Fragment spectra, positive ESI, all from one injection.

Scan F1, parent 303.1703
>50%: [150.0912 [C9H12NO+]; 178.0858 [C10H12NO2+]]
10-50%: [55.0547 [C4H7+]; 83.0856 [C6H11+]; 108.0808 [C7H10N+]; 126.0910 [C7H12NO+]; 136.0756 [C8H10NO+]; 275.1749 [C16H23N2O2+ (CO lost)]; 285.1212]
<10%: [119.0855 [C9H11+]; 133.1015 [C10H13+]; 135.1172 [C10H15+]; 161.1324 [C12H17+]; 233.1637 [C14H21N2O+ (C3H2O2 lost)]]
ID: The ion is C17H23N2O3+. It comes off at 220 s.

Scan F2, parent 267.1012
>50%: [249.0911 [C17H13O2+ (H2O lost)]]
10-50%: [107.0489 [C7H7O+]; 121.0284 [C7H5O2+]; 221.0960 [C16H13O+ (CH2O2 lost)]; 231.0800 [C17H11O+ (2 H2O lost)]; 267.0982 [precursor]]
<10%: [61.9312; 96.1248; 123.0419; 136.0194; 239.1067 [C16H15O2+ (CO lost)]; 250.0945]
ID: The ion is C17H15O3+. It comes off at 227 s.

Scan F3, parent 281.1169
>50%: [133.0647 [C9H9O+]]
10-50%: [263.1064 [C18H15O2+ (H2O lost)]; 281.1169 [precursor]]
<10%: [105.0698; 107.0490 [C7H7O+]; 134.0679; 149.0596 [C9H9O2+]; 245.0960 [C18H13O+ (2 H2O lost)]]
ID: The ion is C18H17O3+. Likely class: Furanoid lignans. It comes off at 251 s.
Candidates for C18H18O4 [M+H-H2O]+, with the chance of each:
  Enterolactone, O=C1OCC(Cc2cccc(O)c2)C1Cc1cccc(O)c1 30%
  not listed 70%

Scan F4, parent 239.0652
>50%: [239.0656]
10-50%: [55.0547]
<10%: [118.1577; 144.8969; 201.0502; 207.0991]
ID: No annotation. It comes off at 218 s.

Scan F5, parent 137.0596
>50%: [81.0700 [C6H9+ (C2O2 lost)]; 137.0595 [precursor]]
10-50%: [55.0183 [C3H3O+ (C5H6O lost)]; 55.9348; 79.0544 [C6H7+ (C2H2O2 lost)]; 95.0855; 109.0648 [C7H9O+ (CO lost)]; 128.9506]
<10%: [57.0703; 67.0544 [C5H7+ (C3H2O2 lost)]; 82.0735; 91.0543 [C7H7+ (CH2O2 lost)]; 93.0697; 109.1011]
ID: The ion is C8H9O2+. It comes off at 300 s.

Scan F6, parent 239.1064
>50%: [107.0490 [C7H7O+]]
10-50%: [145.0647 [C10H9O+ (C6H6O lost)]; 239.1068 [precursor]]
<10%: [117.0697]
ID: Ion C16H15O2+, likely [M+H]+ of C16H14O2; structure open. It comes off at 227 s.

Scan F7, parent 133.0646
>50%: [133.0647 [precursor]]
10-50%: [105.0698 [C8H9+ (CO lost)]]
<10%: [79.0543; 91.0540 [C7H7+ (C2H2O lost)]; 99.0032; 103.0541 [C8H7+ (CH2O lost)]; 106.0730; 115.0543; 122.0191]
ID: The ion is C9H9O+. It comes off at 211 s.

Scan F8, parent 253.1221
>50%: [107.0491 [C7H7O+]]
10-50%: [133.0646 [C9H9O+]; 145.0647 [C10H9O+]]
<10%: [108.0523; 121.0648 [C8H9O+]; 159.0803 [C11H11O+ (C6H6O lost)]; 231.0332; 249.0430; 253.1224 [precursor]]
ID: The ion is C17H17O2+. It comes off at 253 s.

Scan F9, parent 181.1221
>50%: [111.0440 [C6H7O2+ (C5H10 lost)]]
10-50%: [55.0547 [C4H7+]; 93.0697 [C7H9+ (C4H8O2 lost)]; 95.0854 [C7H11+ (C4H6O2 lost)]; 107.0855 [C8H11+ (C3H6O2 lost)]; 125.0596 [C7H9O2+ (C4H8 lost)]; 135.0804 [C9H11O+ (C2H6O lost)]; 135.1167 [C10H15+ (CH2O2 lost)]; 145.1011 [C11H13+ (2 H2O lost)]; 163.1117 [C11H15O+ (H2O lost)]; 181.1222 [precursor]]
<10%: [57.0703 [C4H9+]; 83.0492 [C5H7O+ (C6H10O lost)]; 123.0803 [C8H11O+ (C3H6O lost)]]
ID: Ion C11H17O2+, likely [M+H]+ of C11H16O2; structure open. It comes off at 271 s.

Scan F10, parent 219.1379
>50%: [121.0647 [C8H9O+ (C6H10O lost)]; 201.1273 [C14H17O+ (H2O lost)]; 219.1379 [precursor]]
10-50%: [81.0700 [C6H9+]; 93.0700 [C7H9+]; 105.0698 [C8H9+]; 109.0649 [C7H9O+]; 127.0751 [C7H11O2+ (C7H8 lost)]; 131.0854 [C10H11+ (C4H8O2 lost)]; 155.0859 [C12H11+ (C2H8O2 lost)]; 159.1171 [C12H15+ (C2H4O2 lost)]; 173.1323 [C13H17+ (CH2O2 lost)]; 183.1169 [C14H15+ (2 H2O lost)]; 191.1426 [C13H19O+ (CO lost)]]
ID: The ion is C14H19O2+. It comes off at 244 s.

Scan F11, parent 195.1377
>50%: [81.0700 [C6H9+]; 83.0492 [C5H7O+]; 135.1167 [C10H15+ (C2H4O2 lost)]]
10-50%: [93.0698 [C7H9+]; 95.0854 [C7H11+]; 107.0853 [C8H11+ (C4H8O2 lost)]; 113.9640; 135.0438; 149.1322 [C11H17+ (CH2O2 lost)]; 159.1167 [C12H15+ (2 H2O lost)]; 161.0177; 170.0227; 177.1273 [C12H17O+ (H2O lost)]; 195.1379 [precursor]]
ID: Ion C12H19O2+, likely [M+H]+ of C12H18O2; structure open. It comes off at 244 s.

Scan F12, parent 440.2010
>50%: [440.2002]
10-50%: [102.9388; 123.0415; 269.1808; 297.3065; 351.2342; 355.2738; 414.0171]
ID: No annotation. It comes off at 331 s.

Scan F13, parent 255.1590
>50%: [95.0854 [C7H11+]]
10-50%: [123.0803 [C8H11O+]; 237.1481 [C14H21O3+ (H2O lost)]; 255.1587 [precursor]]
<10%: [67.0545 [C5H7+]; 83.0855 [C6H11+]; 93.0699 [C7H9+]; 97.0647 [C6H9O+]; 109.0647 [C7H9O+]; 120.8480; 121.0649 [C8H9O+]; 145.1006 [C11H13+]; 173.1317 [C13H17+ (CH6O4 lost)]; 219.1373 [C14H19O2+ (2 H2O lost)]]
ID: The ion is C14H23O4+. This ion alone may not settle the call. It comes off at 244 s.

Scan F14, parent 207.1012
>50%: [147.0803 [C10H11O+ (C2H4O2 lost)]]
10-50%: [121.0646 [C8H9O+ (C4H6O2 lost)]; 145.0647 [C10H9O+ (C2H6O2 lost)]; 161.0960 [C11H13O+ (CH2O2 lost)]]
<10%: [57.0338; 84.9595; 99.0439 [C5H7O2+]; 115.9640; 119.0500; 119.0855 [C9H11+ (C3H4O3 lost)]; 133.1011 [C10H13+ (C2H2O3 lost)]; 148.0839; 177.0912; 189.0905 [C12H13O2+ (H2O lost)]]
ID: The ion is C12H15O3+. It comes off at 244 s.

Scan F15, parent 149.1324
>50%: [93.0698 [C7H9+ (C4H8 lost)]; 149.1324 [precursor]]
10-50%: [81.0699 [C6H9+ (C5H8 lost)]; 107.0854 [C8H11+ (C3H6 lost)]; 121.1010 [C9H13+ (C2H4 lost)]; 122.0190; 131.0491]
<10%: [69.0701 [C5H9+ (C6H8 lost)]; 79.0543 [C6H7+ (C5H10 lost)]; 91.0545 [C7H7+ (C4H10 lost)]; 94.0732; 103.0539; 121.0282; 121.0648]
ID: The ion is C11H17+. It comes off at 245 s.

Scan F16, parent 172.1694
>50%: [60.0448 [C2H6NO+]; 172.1695 [precursor]]
10-50%: [57.0703 [C4H9+]; 71.0858 [C5H11+]; 122.0192; 148.9772; 150.0140]
<10%: [72.0445; 100.1121 [C6H14N+ (C4H8O lost)]; 107.9506; 125.9613; 130.9662; 131.0853; 142.1463]
ID: Ion C10H22NO+, likely [M+H]+ of C10H21NO; structure open. It comes off at 278 s.
Candidates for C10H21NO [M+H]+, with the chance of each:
  N-octan-3-ylacetamide, CCCCCC(CC)NC(C)=O 10%
  not listed 90%

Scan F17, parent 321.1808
>50%: [108.0807 [C7H10N+]; 150.0912 [C9H12NO+]; 168.1018 [C9H14NO2+]; 178.0861 [C10H12NO2+]]
10-50%: [83.0856 [C6H11+]; 126.0912 [C7H12NO+]; 136.0756 [C8H10NO+]; 196.0966 [C10H14NO3+]; 275.1751 [C16H23N2O2+ (CH2O2 lost)]; 303.1702 [C17H23N2O3+ (H2O lost)]]
<10%: [55.0546 [C4H7+]; 261.1605; 293.1858 [C16H25N2O3+ (CO lost)]; 321.1795 [precursor]]
ID: Ion C17H25N2O4+, likely [M+H]+ of C17H24N2O4; structure open. It comes off at 219 s.

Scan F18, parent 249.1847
>50%: [121.1011 [C9H13+]; 249.1849 [precursor]]
10-50%: [67.0545 [C5H7+]; 79.0542 [C6H7+]; 81.0700 [C6H9+]; 91.0544 [C7H7+]; 93.0698 [C7H9+]; 95.0855 [C7H11+]; 107.0854 [C8H11+]; 133.1011 [C10H13+]; 135.1166 [C10H15+]; 137.0962 [C9H13O+]; 213.1628 [C16H21+ (2 H2O lost)]; 231.1755]
ID: The ion is C16H25O2+. It comes off at 266 s.

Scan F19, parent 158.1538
>50%: [158.1539 [precursor]]
10-50%: [57.0703 [C4H9+]; 102.0913 [C5H12NO+ (C4H8 lost)]]
<10%: [90.9765; 103.0946; 116.1069; 125.0023; 128.9505]
ID: Ion C9H20NO+, likely [M+H]+ of C9H19NO; structure open. It comes off at 274 s.

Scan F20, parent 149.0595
>50%: [149.0597 [precursor]]
<10%: [79.0543 [C6H7+ (C3H2O2 lost)]; 81.0700; 91.0542 [C7H7+ (C2H2O2 lost)]; 93.0699 [C7H9+ (C2O2 lost)]; 103.0539 [C8H7+ (CH2O2 lost)]; 107.0490 [C7H7O+ (C2H2O lost)]; 107.0854; 121.0285 [C7H5O2+ (C2H4 lost)]; 121.0645 [C8H9O+ (CO lost)]; 121.1009; 122.0193; 130.0284; 131.0494 [C9H7O+ (H2O lost)]]
ID: The ion is C9H9O2+. It comes off at 253 s.

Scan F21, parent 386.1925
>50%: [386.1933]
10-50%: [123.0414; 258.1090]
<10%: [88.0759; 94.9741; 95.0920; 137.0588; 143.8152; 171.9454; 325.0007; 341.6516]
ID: Unassigned. It comes off at 270 s.

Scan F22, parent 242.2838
>50%: [242.2838 [precursor]]
10-50%: [57.0703 [C4H9+]; 71.0857 [C5H11+]; 91.0540; 105.0699]
<10%: [56.0204; 64.0257; 130.1589 [C8H20N+]; 147.1152; 204.1221]
ID: The ion is C16H36N+. Likely class: Organonitrogen compounds. It comes off at 323 s.

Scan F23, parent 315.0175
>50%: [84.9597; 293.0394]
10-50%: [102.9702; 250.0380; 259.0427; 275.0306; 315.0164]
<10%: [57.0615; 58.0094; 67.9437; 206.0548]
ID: Unknown. It comes off at 262 s.

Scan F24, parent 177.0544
>50%: [149.0231 [C8H5O3+ (C2H4 lost)]]
10-50%: [121.1010]
<10%: [58.0656; 81.0700; 93.0701; 95.0852; 107.0853; 110.0792; 119.0490 [C8H7O+ (C2H2O2 lost)]; 135.1170; 150.0264; 159.1163; 172.9521]
ID: The ion is C10H9O3+. It comes off at 294 s.
Candidates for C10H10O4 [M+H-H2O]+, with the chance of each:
  Monoethyl phthalate, CCOC(=O)c1ccccc1C(=O)O 19%
  not listed 81%

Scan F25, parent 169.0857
>50%: [109.0647 [C7H9O+ (C2H4O2 lost)]]
10-50%: [81.0700 [C6H9+ (C3H4O3 lost)]; 84.9598; 95.0859 [C7H11+ (C2H2O3 lost)]; 111.0440 [C6H7O2+ (C3H6O lost)]; 123.0802 [C8H11O+ (CH2O2 lost)]; 127.0751 [C7H11O2+ (C2H2O lost)]; 169.0864 [precursor]]
<10%: [56.9369; 58.9480; 62.9951; 67.0545 [C5H7+]]
ID: Ion C9H13O3+, likely [M+H]+ of C9H12O3; structure open. It comes off at 310 s.
Candidates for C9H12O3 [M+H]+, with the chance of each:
  3-methyl-2-(3-oxobutyl)-2H-furan-5-one, CC(=O)CCC1OC(=O)C=C1C 18%
  3,5-dimethyl-5-(2-oxopropyl)furan-2-one, CC(=O)CC1(C)C=C(C)C(=O)O1 14%
  CC(=O)CCC1=C(C)COC1=O (in silico) 7%
  CC(=O)CC1OC(=O)C(C)=C1C (in silico) 3%
  not listed 58%

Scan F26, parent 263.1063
>50%: [245.0960 [C18H13O+ (H2O lost)]; 263.1064 [precursor]]
10-50%: [235.1117 [C17H15O+ (CO lost)]; 248.0831 [C17H12O2+•]]
<10%: [107.0493 [C7H7O+]; 119.0490 [C8H7O+]; 135.0438 [C8H7O2+]; 169.0648 [C12H9O+ (C6H6O lost)]; 207.0805 [C15H11O+ (C3H4O lost)]; 217.1007 [C17H13+ (CH2O2 lost)]; 220.0881; 227.0857 [C18H11+ (2 H2O lost)]; 233.0965 [C17H13O+ (CH2O lost)]; 261.0913]
ID: The ion is C18H15O2+. It comes off at 252 s.

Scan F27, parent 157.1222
>50%: [56.9653; 69.0702 [C5H9+ (C4H8O2 lost)]; 97.1012 [C7H13+ (C2H4O2 lost)]]
10-50%: [55.0548 [C4H7+]; 57.0703 [C4H9+]; 81.0700 [C6H9+ (C3H8O2 lost)]; 95.0855 [C7H11+ (C2H6O2 lost)]; 97.0648 [C6H9O+ (C3H8O lost)]; 111.1167 [C8H15+ (CH2O2 lost)]; 115.9641; 121.1013 [C9H13+ (2 H2O lost)]; 125.0025; 139.1115 [C9H15O+ (H2O lost)]; 142.0777]
ID: Ion C9H17O2+, likely [M+H]+ of C9H16O2; structure open. Likely class: Lactones. It comes off at 215 s.
Candidates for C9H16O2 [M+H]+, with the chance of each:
  Delta-nonalactone, CCCCC1CCCC(=O)O1 37%
  3-Methyl-4-octanolide, CCCCC1OC(=O)CC1C 13%
  -Nonanolactone, CCCCCC1CCC(=O)O1 9%
  4-hexyloxetan-2-one, CCCCCCC1CC(=O)O1 6%
  4-methyl-4-pentyloxetan-2-one, CCCCCC1(C)CC(=O)O1 4%
  not listed 31%

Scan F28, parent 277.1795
>50%: [137.0596 [C8H9O2+]]
10-50%: [81.0699 [C6H9+]; 111.0439 [C6H7O2+]]
<10%: [95.0854; 109.0647 [C7H9O+]; 135.1165; 138.0628; 147.1167 [C11H15+]; 149.0960; 161.0960 [C11H13O+]; 175.1117 [C12H15O+]; 203.1793 [C15H23+ (C2H2O3 lost)]; 231.1741 [C16H23O+ (CH2O2 lost)]; 277.1792 [precursor]]
ID: The ion is C17H25O3+. It comes off at 299 s.

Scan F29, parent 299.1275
>50%: [107.0490 [C7H7O+ (*Cc1cccc(O)c1)]; 133.0647 [C9H9O+]]
10-50%: [263.1064 [C18H15O2+ (2 H2O lost)]; 281.1170 [C18H17O3+ (H2O lost)]]
<10%: [105.0698 [C8H9+]; 108.0524; 121.0647 [C8H9O+]; 134.0679; 145.0646 [C10H9O+]; 149.0596 [C9H9O2+]; 159.0803 [C11H11O+]; 235.1116 [C17H15O+ (CH2O2 + H2O lost)]; 245.0959 [C18H13O+ (3 H2O lost)]; 299.1275 [precursor]]
ID: Level 2: Enterolactone | C18H18O4 | [M+H]+ | O=C1OCC(Cc2cccc(O)c2)C1Cc1cccc(O)c1. Compound class: Lignans, neolignans and related compounds > Furanoid lignans. It comes off at 251 s.

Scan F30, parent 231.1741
>50%: [231.1742 [precursor]]
10-50%: [109.1010 [C8H13+]; 121.1010 [C9H13+]; 147.1166 [C11H15+ (C5H8O lost)]; 161.0957 [C11H13O+ (C5H10 lost)]; 175.1116 [C12H15O+ (C4H8 lost)]; 213.1638 [C16H21+ (H2O lost)]]
<10%: [69.0701 [C5H9+]; 107.0854 [C8H11+]; 133.1003 [C10H13+ (C6H10O lost)]; 143.0852 [C11H11+ (C5H12O lost)]; 157.1010 [C12H13+ (C4H10O lost)]; 173.1324 [C13H17+ (C3H6O lost)]; 189.1272 [C13H17O+ (C3H6 lost)]]
ID: The ion is C16H23O+. It comes off at 300 s.

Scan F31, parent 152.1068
>50%: [152.1069 [precursor]]
10-50%: [96.0808 [C6H10N+ (C3H4O lost)]; 107.0854 [C8H11+ (CH3NO lost)]; 124.1123 [C8H14N+ (CO lost)]]
<10%: [70.9420; 79.0543 [C6H7+ (C3H7NO lost)]; 81.0699 [C6H9+ (C3H5NO lost)]; 88.9522; 93.0701 [C7H9+ (C2H5NO lost)]; 95.0726; 109.0647 [C7H9O+ (C2H5N lost)]; 111.0807 [C7H11O+ (C2H3N lost)]; 111.9682; 129.9785]
ID: The ion is C9H14NO+. It comes off at 249 s.

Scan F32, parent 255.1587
>50%: [195.1378 [C12H19O2+ (C2H4O2 lost)]]
10-50%: [109.1011 [C8H13+]; 139.0753 [C8H11O2+]; 149.1323 [C11H17+]; 151.1478 [C11H19+]]
<10%: [57.0704 [C4H9+]; 95.0853 [C7H11+]; 135.0802 [C9H11O+]; 137.0961 [C9H13O+]; 167.1429 [C11H19O+ (C3H4O3 lost)]; 191.1428 [C13H19O+ (CH2O2 + H2O lost)]; 193.1583 [C13H21O+ (CH2O3 lost)]; 196.1415; 255.1589 [precursor]]
ID: The ion is C14H23O4+. It comes off at 283 s.

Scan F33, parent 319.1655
>50%: [148.0755 [C9H10NO+]; 166.0861 [C9H12NO2+]]
10-50%: [194.0809 [C10H12NO3+]; 273.1598 [C16H21N2O2+ (CH2O2 lost)]]
<10%: [77.9883; 131.0853 [C10H11+]; 136.0755 [C8H10NO+]; 137.0594 [C8H9O2+]; 138.0923; 231.1500; 250.7782; 283.2030; 295.8246; 301.2151]
ID: Ion C17H23N2O4+, likely [M+H]+ of C17H22N2O4; structure open. It comes off at 211 s.

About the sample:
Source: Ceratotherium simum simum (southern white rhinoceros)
Mass spectrometer: Q Exactive
Sex: male
Method: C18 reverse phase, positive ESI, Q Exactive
Material: feces
Health: healthy
Extract: methanol-water (1:1)
Title: SD Zoo - Rhino fecal samples 2019
